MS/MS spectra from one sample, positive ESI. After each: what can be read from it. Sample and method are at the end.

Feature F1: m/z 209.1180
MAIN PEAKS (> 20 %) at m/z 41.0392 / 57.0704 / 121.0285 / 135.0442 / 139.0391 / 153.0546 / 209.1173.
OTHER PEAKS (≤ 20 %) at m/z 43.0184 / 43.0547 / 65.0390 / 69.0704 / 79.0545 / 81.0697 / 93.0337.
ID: Composition C12H17O3+; not identified further.
Annotated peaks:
41.0392 C3H5+
43.0184 C2H3O+
43.0547 C3H7+
57.0704 C4H9+
65.0390 C5H5+
69.0704 C5H9+
79.0545 C6H7+
81.0697 C6H9+
93.0337 C6H5O+
121.0285 C7H5O2+ (C5H12O lost)
135.0442 C8H7O2+ (C4H10O lost)
139.0391 C7H7O3+ (C5H10 lost)
153.0546 C8H9O3+ (C4H8 lost)
209.1173 precursor

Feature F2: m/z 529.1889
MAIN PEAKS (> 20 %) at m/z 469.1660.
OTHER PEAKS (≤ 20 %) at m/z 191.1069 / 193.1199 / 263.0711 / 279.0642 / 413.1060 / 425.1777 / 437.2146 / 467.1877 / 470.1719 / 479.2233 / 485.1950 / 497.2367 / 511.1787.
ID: Formula only (level 4): ion C22H26FN10O3S+; adduct uncertain.
Annotated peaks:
425.1777 C18H21N10O3+
467.1877 C21H24FN10S+ (CH2O3 lost)
469.1660 C20H22FN10OS+ (C2H4O2 lost)
511.1787 C22H24FN10O2S+ (H2O lost)

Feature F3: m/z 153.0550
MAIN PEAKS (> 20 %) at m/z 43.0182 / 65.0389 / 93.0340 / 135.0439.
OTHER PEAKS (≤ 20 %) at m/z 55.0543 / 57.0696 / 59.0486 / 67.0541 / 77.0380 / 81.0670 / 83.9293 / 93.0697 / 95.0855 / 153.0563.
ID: Ion C8H9O3+, likely [M+H]+ of C8H8O3; structure open.
Annotated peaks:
43.0182 C2H3O+
55.0543 C4H7+ (C4H2O3 lost)
65.0389 C5H5+ (C3H4O3 lost)
67.0541 C5H7+ (C3H2O3 lost)
77.0380 C6H5+ (C2H4O3 lost)
93.0340 C6H5O+ (C2H4O2 lost)
135.0439 C8H7O2+ (H2O lost)
Possible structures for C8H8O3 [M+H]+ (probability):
0.22 2',3'-Dihydroxyacetophenone, CC(=O)c1cccc(O)c1O
0.09 3',4'-Dihydroxyacetophenone, CC(=O)c1ccc(O)c(O)c1
0.69 other

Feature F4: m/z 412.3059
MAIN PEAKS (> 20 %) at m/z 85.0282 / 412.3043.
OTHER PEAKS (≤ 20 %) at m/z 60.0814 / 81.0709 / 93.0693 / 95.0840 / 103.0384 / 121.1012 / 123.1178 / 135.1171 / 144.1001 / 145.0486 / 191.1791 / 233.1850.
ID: acylcarnitine; CAR 16:2;O; C23H41NO5; [M+H]+.
Annotated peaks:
60.0814 C3H10N+
85.0282 C4H5O2+
93.0693 C7H9+
103.0384 C4H7O3+
121.1012 C9H13+
135.1171 C10H15+
145.0486 C6H9O4+
191.1791 C14H23+
412.3043 precursor

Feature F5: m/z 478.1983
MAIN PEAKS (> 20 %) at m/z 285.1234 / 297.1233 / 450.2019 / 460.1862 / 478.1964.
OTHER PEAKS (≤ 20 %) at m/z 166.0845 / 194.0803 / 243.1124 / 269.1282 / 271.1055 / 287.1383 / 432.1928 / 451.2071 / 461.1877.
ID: Ion C26H28N3O6+, likely [M+H]+ of C26H27N3O6; structure open.
Annotated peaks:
194.0803 C10H12NO3+
243.1124 C14H15N2O2+
269.1282 C16H17N2O2+
285.1234 C16H17N2O3+
287.1383 C16H19N2O3+
297.1233 C17H17N2O3+
432.1928 C25H26N3O4+ (CH2O2 lost)
450.2019 C25H28N3O5+ (CO lost)
460.1862 C26H26N3O5+ (H2O lost)
478.1964 precursor
Possible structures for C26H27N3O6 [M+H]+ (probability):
0.06 C=CC1=C(C)C(=O)N=C1C=c1[nH]c(=Cc2[nH]c(C=O)c(C)c2CCC(=O)O)c(CCC(=O)O)c1C (in silico)
0.06 C=CC1=C(C)C(C=c2[nH]c(=Cc3[nH]c(C=O)c(C)c3CCC(=O)O)c(CCC(=O)O)c2C)=NC1=O (in silico)
0.88 other

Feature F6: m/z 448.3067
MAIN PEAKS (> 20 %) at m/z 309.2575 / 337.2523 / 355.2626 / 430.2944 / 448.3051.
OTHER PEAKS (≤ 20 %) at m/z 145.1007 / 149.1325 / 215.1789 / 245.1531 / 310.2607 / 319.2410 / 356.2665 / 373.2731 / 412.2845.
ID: Composition C26H42NO5+; not identified further.
Annotated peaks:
145.1007 C11H13+
149.1325 C11H17+
215.1789 C16H23+
245.1531 C16H21O2+
309.2575 C23H33+
319.2410 C24H31+
337.2523 C24H33O+
355.2626 C24H35O2+ (C2H7NO3 lost)
373.2731 C24H37O3+ (C2H5NO2 lost)
412.2845 C26H38NO3+ (2 H2O lost)
430.2944 C26H40NO4+ (H2O lost)
448.3051 precursor

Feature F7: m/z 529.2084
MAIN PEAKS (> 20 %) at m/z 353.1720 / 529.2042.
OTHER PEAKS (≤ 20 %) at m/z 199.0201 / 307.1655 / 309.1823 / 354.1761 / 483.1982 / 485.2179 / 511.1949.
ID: No annotation.

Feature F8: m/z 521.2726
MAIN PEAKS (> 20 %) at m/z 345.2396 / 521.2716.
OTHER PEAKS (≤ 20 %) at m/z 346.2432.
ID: Ion C26H42NaO9+, likely [M+Na]+ of C26H42O9; structure open.
Annotated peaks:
345.2396 C20H34NaO3+
521.2716 precursor

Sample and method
Species: Homo sapiens
Mass spectrometer: 6545 Q-TOF LC/MS
Run details: dose: 20 uL injection
Project: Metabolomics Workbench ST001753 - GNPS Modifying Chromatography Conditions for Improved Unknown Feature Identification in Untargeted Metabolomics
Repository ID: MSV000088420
